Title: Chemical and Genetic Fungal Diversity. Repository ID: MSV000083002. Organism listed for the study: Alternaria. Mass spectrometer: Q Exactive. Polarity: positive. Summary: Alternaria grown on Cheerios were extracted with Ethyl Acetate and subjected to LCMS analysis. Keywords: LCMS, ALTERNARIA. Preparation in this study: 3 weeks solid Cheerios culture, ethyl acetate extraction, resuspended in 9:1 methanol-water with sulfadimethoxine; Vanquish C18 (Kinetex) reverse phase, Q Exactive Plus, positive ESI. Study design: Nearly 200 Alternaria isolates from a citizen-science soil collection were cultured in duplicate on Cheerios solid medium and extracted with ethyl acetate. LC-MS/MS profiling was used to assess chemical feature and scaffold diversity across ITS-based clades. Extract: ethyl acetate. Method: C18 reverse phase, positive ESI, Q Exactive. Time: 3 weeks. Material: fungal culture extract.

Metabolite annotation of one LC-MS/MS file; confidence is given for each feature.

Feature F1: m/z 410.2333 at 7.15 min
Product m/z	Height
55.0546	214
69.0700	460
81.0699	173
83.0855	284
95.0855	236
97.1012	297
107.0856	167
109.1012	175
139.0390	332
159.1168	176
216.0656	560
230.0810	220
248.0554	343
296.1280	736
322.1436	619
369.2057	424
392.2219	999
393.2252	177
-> Tentative composition C25H32NO4+.
Fragment ions: 55.0546 C4H7+; 69.0700 C5H9+; 81.0699 C6H9+; 83.0855 C6H11+; 95.0855 C7H11+; 97.1012 C7H13+; 107.0856 C8H11+; 109.1012 C8H13+; 139.0390 C7H7O3+; 159.1168 C12H15+; 216.0656 C12H10NO3+; 230.0810 C13H12NO3+; 296.1280 C18H18NO3+; 322.1436 C20H20NO3+ (C5H12O lost); 369.2057 C23H29O4+ (C2H3N lost); 392.2219 C25H30NO3+ (H2O lost)

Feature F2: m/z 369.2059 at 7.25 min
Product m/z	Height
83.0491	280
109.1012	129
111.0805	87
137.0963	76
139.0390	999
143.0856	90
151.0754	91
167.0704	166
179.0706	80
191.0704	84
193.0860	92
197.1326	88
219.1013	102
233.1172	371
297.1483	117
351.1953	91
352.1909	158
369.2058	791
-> Ion formula C23H29O4+; adduct and structure open.
Fragment ions: 83.0491 C5H7O+; 109.1012 C8H13+; 111.0805 C7H11O+; 137.0963 C9H13O+; 139.0390 C7H7O3+; 143.0856 C11H11+; 151.0754 C9H11O2+; 167.0704 C9H11O3+; 179.0706 C10H11O3+; 191.0704 C11H11O3+; 193.0860 C11H13O3+; 197.1326 C15H17+; 219.1013 C13H15O3+; 233.1172 C14H17O3+; 297.1483 C19H21O3+ (C4H8O lost); 351.1953 C23H27O3+ (H2O lost); 369.2058 precursor

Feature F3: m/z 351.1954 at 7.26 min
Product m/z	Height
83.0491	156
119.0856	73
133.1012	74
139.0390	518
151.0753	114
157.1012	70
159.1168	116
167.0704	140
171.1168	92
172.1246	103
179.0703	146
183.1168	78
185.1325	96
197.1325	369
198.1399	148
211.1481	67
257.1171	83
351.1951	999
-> Tentative composition C23H27O3+.
Fragment ions: 83.0491 C5H7O+; 119.0856 C9H11+; 133.1012 C10H13+; 139.0390 C7H7O3+; 151.0753 C9H11O2+; 157.1012 C12H13+; 159.1168 C12H15+; 167.0704 C9H11O3+; 171.1168 C13H15+; 172.1246 C13H16+•; 179.0703 C10H11O3+; 183.1168 C14H15+; 185.1325 C14H17+; 197.1325 C15H17+; 198.1399 C15H18+•; 211.1481 C16H19+; 257.1171 C16H17O3+ (C7H10 lost); 351.1951 precursor

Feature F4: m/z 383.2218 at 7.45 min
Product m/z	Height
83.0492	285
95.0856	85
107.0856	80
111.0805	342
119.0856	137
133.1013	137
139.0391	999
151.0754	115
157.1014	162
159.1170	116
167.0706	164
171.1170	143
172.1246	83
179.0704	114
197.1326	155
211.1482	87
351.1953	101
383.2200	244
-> Tentative composition C24H31O4+.
Fragment ions: 83.0492 C5H7O+; 95.0856 C7H11+; 107.0856 C8H11+; 111.0805 C7H11O+; 119.0856 C9H11+; 133.1013 C10H13+; 139.0391 C7H7O3+; 151.0754 C9H11O2+; 157.1014 C12H13+; 159.1170 C12H15+; 167.0706 C9H11O3+; 171.1170 C13H15+; 179.0704 C10H11O3+; 197.1326 C15H17+; 211.1482 C16H19+; 351.1953 C23H27O3+ (CH4O lost); 383.2200 precursor

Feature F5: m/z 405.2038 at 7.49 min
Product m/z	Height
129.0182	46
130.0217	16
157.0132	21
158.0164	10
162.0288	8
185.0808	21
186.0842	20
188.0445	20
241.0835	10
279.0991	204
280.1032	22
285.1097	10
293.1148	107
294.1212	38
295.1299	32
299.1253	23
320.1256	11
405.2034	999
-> C24H30NaO4+; most likely C24H30O4 as [M+Na]+. No structure assigned.
Fragment ions: 129.0182 C5H5O4+; 185.0808 C9H13O4+; 241.0835 C13H14NaO3+; 279.0991 C16H16NaO3+; 285.1097 C15H18NaO4+; 293.1148 C17H18NaO3+; 295.1299 C17H20NaO3+; 299.1253 C16H20NaO4+; 405.2034 precursor

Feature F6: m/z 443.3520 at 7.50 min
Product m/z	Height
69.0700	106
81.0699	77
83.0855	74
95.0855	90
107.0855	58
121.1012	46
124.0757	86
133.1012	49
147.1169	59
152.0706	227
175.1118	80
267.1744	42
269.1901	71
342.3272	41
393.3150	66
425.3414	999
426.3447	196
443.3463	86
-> Ion formula C29H47O3+; adduct and structure open. Likely class: Steroids and steroid derivatives.
Fragment ions: 69.0700 C5H9+; 81.0699 C6H9+; 83.0855 C6H11+; 95.0855 C7H11+; 107.0855 C8H11+; 121.1012 C9H13+; 133.1012 C10H13+; 147.1169 C11H15+; 175.1118 C12H15O+; 269.1901 C19H25O+; 393.3150 C28H41O+ (CH6O2 lost); 425.3414 C29H45O2+ (H2O lost)

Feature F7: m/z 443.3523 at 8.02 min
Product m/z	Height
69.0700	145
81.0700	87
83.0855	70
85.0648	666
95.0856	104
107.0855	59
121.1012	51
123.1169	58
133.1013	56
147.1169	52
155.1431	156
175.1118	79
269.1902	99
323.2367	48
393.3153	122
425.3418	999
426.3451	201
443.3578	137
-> Ion formula C29H47O3+; adduct and structure open. Likely class: Steroids and steroid derivatives.
Fragment ions: 69.0700 C5H9+; 81.0700 C6H9+; 83.0855 C6H11+; 85.0648 C5H9O+; 95.0856 C7H11+; 107.0855 C8H11+; 121.1012 C9H13+; 123.1169 C9H15+; 133.1013 C10H13+; 147.1169 C11H15+; 155.1431 C10H19O+; 175.1118 C12H15O+; 269.1902 C19H25O+; 393.3153 C28H41O+ (CH6O2 lost); 425.3418 C29H45O2+ (H2O lost)

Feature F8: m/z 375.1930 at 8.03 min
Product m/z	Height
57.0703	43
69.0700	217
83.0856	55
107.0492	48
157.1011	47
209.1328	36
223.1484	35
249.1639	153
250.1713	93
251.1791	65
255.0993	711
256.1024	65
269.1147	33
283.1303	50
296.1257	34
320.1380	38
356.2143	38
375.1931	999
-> Ion formula C23H28NaO3+; adduct and structure open. This ion alone may not settle the call.
Fragment ions: 57.0703 C4H9+; 69.0700 C5H9+; 83.0856 C6H11+; 107.0492 C7H7O+; 157.1011 C12H13+; 209.1328 C16H17+; 223.1484 C17H19+; 249.1639 C19H21+; 250.1713 C19H22+•; 251.1791 C19H23+; 255.0993 C14H16NaO3+; 269.1147 C15H18NaO3+; 283.1303 C16H20NaO3+ (C7H8 lost); 375.1931 precursor

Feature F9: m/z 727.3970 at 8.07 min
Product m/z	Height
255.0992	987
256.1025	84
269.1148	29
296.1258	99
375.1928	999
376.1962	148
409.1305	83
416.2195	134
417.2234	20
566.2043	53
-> Ion formula C46H56NaO6+; adduct and structure open. This ion alone may not settle the call.
Fragment ions: 255.0992 C14H16NaO3+; 375.1928 C23H28NaO3+; 416.2195 C24H32O6+•

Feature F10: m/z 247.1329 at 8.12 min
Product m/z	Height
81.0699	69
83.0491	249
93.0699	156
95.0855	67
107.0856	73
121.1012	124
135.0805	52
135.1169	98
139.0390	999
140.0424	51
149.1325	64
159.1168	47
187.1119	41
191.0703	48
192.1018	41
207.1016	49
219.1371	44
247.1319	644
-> Ion formula C15H19O3+; adduct and structure open. Possibly formed in the source.
Fragment ions: 81.0699 C6H9+; 83.0491 C5H7O+; 93.0699 C7H9+; 95.0855 C7H11+; 107.0856 C8H11+; 121.1012 C9H13+; 135.0805 C9H11O+; 135.1169 C10H15+; 139.0390 C7H7O3+; 149.1325 C11H17+ (C4H2O3 lost); 159.1168 C12H15+ (C3H4O3 lost); 187.1119 C13H15O+ (C2H4O2 lost); 191.0703 C11H11O3+ (C4H8 lost); 207.1016 C12H15O3+ (C3H4 lost); 219.1371 C14H19O2+ (CO lost); 247.1319 precursor

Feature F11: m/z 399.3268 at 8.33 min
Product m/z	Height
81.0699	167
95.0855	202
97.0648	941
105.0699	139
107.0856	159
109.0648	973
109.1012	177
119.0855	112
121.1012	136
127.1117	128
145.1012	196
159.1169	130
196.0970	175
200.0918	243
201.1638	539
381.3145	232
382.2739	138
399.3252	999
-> Ion formula C27H43O2+; adduct and structure open. Likely class: Steroids and steroid derivatives.
Fragment ions: 81.0699 C6H9+; 95.0855 C7H11+; 97.0648 C6H9O+; 105.0699 C8H9+; 107.0856 C8H11+; 109.0648 C7H9O+; 109.1012 C8H13+; 119.0855 C9H11+; 121.1012 C9H13+; 127.1117 C8H15O+; 145.1012 C11H13+; 159.1169 C12H15+; 201.1638 C15H21+; 381.3145 C27H41O+ (H2O lost); 399.3252 precursor

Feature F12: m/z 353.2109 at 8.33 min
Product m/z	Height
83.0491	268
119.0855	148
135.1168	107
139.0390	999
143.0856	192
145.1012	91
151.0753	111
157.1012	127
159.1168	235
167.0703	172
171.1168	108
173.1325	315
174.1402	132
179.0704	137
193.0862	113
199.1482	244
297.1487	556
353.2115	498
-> Ion formula C23H29O3+; adduct and structure open.
Fragment ions: 83.0491 C5H7O+; 119.0855 C9H11+; 135.1168 C10H15+; 139.0390 C7H7O3+; 143.0856 C11H11+; 145.1012 C11H13+; 151.0753 C9H11O2+; 157.1012 C12H13+; 159.1168 C12H15+; 167.0703 C9H11O3+; 171.1168 C13H15+; 173.1325 C13H17+; 174.1402 C13H18+•; 179.0704 C10H11O3+; 193.0862 C11H13O3+; 199.1482 C15H19+; 297.1487 C19H21O3+ (C4H8 lost); 353.2115 precursor

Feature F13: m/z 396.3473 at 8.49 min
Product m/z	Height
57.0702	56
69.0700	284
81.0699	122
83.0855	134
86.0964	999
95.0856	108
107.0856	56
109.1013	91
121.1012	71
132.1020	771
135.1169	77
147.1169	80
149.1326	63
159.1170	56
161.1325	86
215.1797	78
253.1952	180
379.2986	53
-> C24H46NO3+; most likely C24H45NO3 as [M+H]+. No structure assigned. Likely class: Carboxylic acids and derivatives.
Fragment ions: 57.0702 C4H9+; 69.0700 C5H9+; 81.0699 C6H9+; 83.0855 C6H11+; 86.0964 C5H12N+; 95.0856 C7H11+; 107.0856 C8H11+; 109.1013 C8H13+; 121.1012 C9H13+; 132.1020 C6H14NO2+; 135.1169 C10H15+; 147.1169 C11H15+; 149.1326 C11H17+; 159.1170 C12H15+; 161.1325 C12H17+; 215.1797 C16H23+

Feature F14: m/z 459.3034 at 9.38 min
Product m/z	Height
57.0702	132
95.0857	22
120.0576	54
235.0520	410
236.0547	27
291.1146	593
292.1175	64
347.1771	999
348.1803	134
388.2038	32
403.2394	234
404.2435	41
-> C28H44O3P+; most likely C28H43O3P as [M+H]+. No structure assigned. Likely class: Benzene and substituted derivatives.
Chance of each structure for C28H43O3P [M+H]+: bis(2,4-ditert-butylphenyl) hydrogen phosphite, CC(C)(C)c1ccc(OP(O)Oc2ccc(C(C)(C)C)cc2C(C)(C)C)c(C(C)(C)C)c1 0.49; bis(3,5-ditert-butylphenyl) hydrogen phosphite, CC(C)(C)c1cc(OP(O)Oc2cc(C(C)(C)C)cc(C(C)(C)C)c2)cc(C(C)(C)C)c1 0.03; bis(3,4-ditert-butylphenyl) hydrogen phosphite, CC(C)(C)c1ccc(OP(O)Oc2ccc(C(C)(C)C)c(C(C)(C)C)c2)cc1C(C)(C)C 0.03; none of these 0.45
Fragment ions: 57.0702 C4H9+; 235.0520 C12H12O3P+; 291.1146 C16H20O3P+; 347.1771 C20H28O3P+; 403.2394 C24H36O3P+ (C4H8 lost)

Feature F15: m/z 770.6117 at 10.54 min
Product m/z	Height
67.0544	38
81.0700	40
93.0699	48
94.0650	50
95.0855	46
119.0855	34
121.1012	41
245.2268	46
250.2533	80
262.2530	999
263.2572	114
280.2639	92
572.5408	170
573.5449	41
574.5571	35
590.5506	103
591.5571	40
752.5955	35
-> Lipid HexCer 38:2;O3 (C44H83NO9, [M+H]+); chains and positions are not fixed.
Fragment ions: 93.0699 C7H9+; 94.0650 C6H8N+; 95.0855 C7H11+; 121.1012 C9H13+; 245.2268 C18H29+; 250.2533 C17H32N+; 262.2530 C18H32N+; 280.2639 C18H34NO+; 572.5408 C38H70NO2+; 590.5506 C38H72NO3+

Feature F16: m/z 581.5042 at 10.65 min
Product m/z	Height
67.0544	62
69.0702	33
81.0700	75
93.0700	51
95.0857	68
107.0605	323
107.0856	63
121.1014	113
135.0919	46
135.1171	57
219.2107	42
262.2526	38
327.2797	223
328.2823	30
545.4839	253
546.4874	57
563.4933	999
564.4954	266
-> Tentative composition C38H65N2O2+.
Fragment ions: 67.0544 C5H7+; 81.0700 C6H9+; 93.0700 C7H9+; 95.0857 C7H11+; 107.0605 C6H7N2+; 107.0856 C8H11+; 121.1014 C9H13+; 135.0919 C8H11N2+; 135.1171 C10H15+; 219.2107 C16H27+; 327.2797 C22H35N2+; 545.4839 C38H61N2+ (2 H2O lost); 563.4933 C38H63N2O+ (H2O lost)
